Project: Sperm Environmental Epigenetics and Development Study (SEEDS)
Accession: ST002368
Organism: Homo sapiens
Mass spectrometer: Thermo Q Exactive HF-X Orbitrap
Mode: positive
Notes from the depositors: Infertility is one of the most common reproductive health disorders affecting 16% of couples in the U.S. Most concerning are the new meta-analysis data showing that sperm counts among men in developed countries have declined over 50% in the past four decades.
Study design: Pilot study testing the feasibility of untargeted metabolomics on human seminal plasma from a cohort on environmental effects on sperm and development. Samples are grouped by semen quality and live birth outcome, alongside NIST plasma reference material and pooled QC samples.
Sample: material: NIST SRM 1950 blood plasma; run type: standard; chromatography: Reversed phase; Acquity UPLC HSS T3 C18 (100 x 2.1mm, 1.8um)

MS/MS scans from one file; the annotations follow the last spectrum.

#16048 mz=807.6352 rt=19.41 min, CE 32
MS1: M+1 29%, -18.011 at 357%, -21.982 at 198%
strong (>30%): 86.096 [C5H12N+] 146.982 [C2H5NaO4P+] 624.569 [C40H75NNaO2+] 748.560 [C42H80NNaO6P+ (C3H9N lost)] 807.634 [C45H89N2NaO6P+ (precursor)]
medium (5-30%): 184.074
weak (<5%): 67.055 71.073 95.085 185.078 584.585
#16049 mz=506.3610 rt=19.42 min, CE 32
strong (>30%): 86.096 [C5H12N+] 506.360 [C26H53NO6P+ (precursor)]
medium (5-30%): 125.000 [C2H6O4P+] 163.015 [C5H8O4P+] 184.073 [C5H15NO4P+] 447.286 [C23H44O6P+ (C3H9N lost)]
weak (<5%): 57.070 [C4H9+] 71.073 71.086 [C5H11+] 81.070 85.101 [C6H13+] 109.102 181.027 [C5H10O5P+] 311.296
#16057 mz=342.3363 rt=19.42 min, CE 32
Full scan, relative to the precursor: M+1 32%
strong (>30%): 283.263 [C18H35O2+ (C3H9N lost)] 342.337 [C21H44NO2+ (precursor)]
weak (<5%): 57.070 294.957
#16069 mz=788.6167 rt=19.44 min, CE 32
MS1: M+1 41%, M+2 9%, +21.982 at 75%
strong (>30%): 184.073 [C5H15NO4P+]
medium (5-30%): 86.096 [C5H12N+] 125.000 [C2H6O4P+]
#16078 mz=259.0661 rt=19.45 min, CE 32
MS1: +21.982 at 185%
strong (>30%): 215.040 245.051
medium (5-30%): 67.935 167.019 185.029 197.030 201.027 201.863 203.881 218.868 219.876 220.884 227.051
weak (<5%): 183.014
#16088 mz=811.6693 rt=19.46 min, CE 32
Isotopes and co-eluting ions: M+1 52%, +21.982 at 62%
strong (>30%): 184.073 [C5H15NO4P+]
medium (5-30%): 86.096 [C5H12N+] 125.000 [C2H6O4P+]
#16089 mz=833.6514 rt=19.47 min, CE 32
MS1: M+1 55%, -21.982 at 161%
strong (>30%): 86.096 [C5H12N+] 146.982 [C2H5NaO4P+] 650.584 774.577 [C44H82NNaO6P+ (C3H9N lost)] 833.651 [C47H91N2NaO6P+ (precursor)]
medium (5-30%): 184.074
weak (<5%): 71.073 610.594 [C42H76NO+]
#16099 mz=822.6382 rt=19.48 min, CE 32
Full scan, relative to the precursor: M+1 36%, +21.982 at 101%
strong (>30%): 184.073 [C5H15NO4P+]
medium (5-30%): 86.096 [C5H12N+] 125.000 [C2H6O4P+]
weak (<5%): 822.640 [C48H89NO7P+ (precursor)]
#16111 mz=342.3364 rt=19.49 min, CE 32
strong (>30%): 283.263 [C18H35O2+ (C3H9N lost)] 342.338 [C21H44NO2+ (precursor)]
weak (<5%): 57.070
#16119 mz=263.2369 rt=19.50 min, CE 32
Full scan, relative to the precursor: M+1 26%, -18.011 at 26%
strong (>30%): 81.070 [C6H9+] 95.086 [C7H11+] 263.237 [C18H31O+ (precursor)]
medium (5-30%): 67.054 [C5H7+] 72.937 83.085 [C6H11+] 97.065 [C6H9O+] 109.101 [C8H13+] 121.101 [C9H13+] 123.117 [C9H15+] 133.101 [C10H13+] 134.958 208.883 245.227 [C18H29+ (H2O lost)]

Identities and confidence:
16048 (807.6352): Lipid SM 40:2;O2 (C45H89N2O6P, [M+Na]+); chains and positions are not fixed.
16049 (506.3610): Ion formula C26H53NO6P+; adduct and structure open. Class: Glycerophospholipids.
16057 (342.3363): C21H44NO2+; most likely C21H44NO2 as [M]+. No structure assigned.
Structure candidates for C21H44NO2 [M]+, most likely first: 0.54 hexadecanoylcholine, CCCCCCCCCCCCCCCC(=O)OCC[N+](C)(C)C; 0.46 other
16069 (788.6167): Lipid PC 36:1 (C44H86NO8P, [M+H]+); chains and positions are not fixed.
16078 (259.0661): Unassigned.
16088 (811.6693): Fragments are those of a sphingomyelin. Mass fits SM 42:3;O2, C47H91N2O6P, as [M+H]+.
16089 (833.6514): C47H91N2NaO6P+; most likely C47H91N2O6P as [M+Na]+. No structure assigned. Class: Sphingolipids.
16099 (822.6382): ether phosphatidylcholine; PC O-40:5; C48H88NO7P; [M+H]+.
16111 (342.3364): C21H44NO2+; most likely C21H44NO2 as [M]+. No structure assigned. Class: Organonitrogen compounds.
Structure candidates for C21H44NO2 [M]+, most likely first: 0.54 hexadecanoylcholine, CCCCCCCCCCCCCCCC(=O)OCC[N+](C)(C)C; 0.46 other
16119 (263.2369): Ion formula C18H31O+; adduct and structure open.
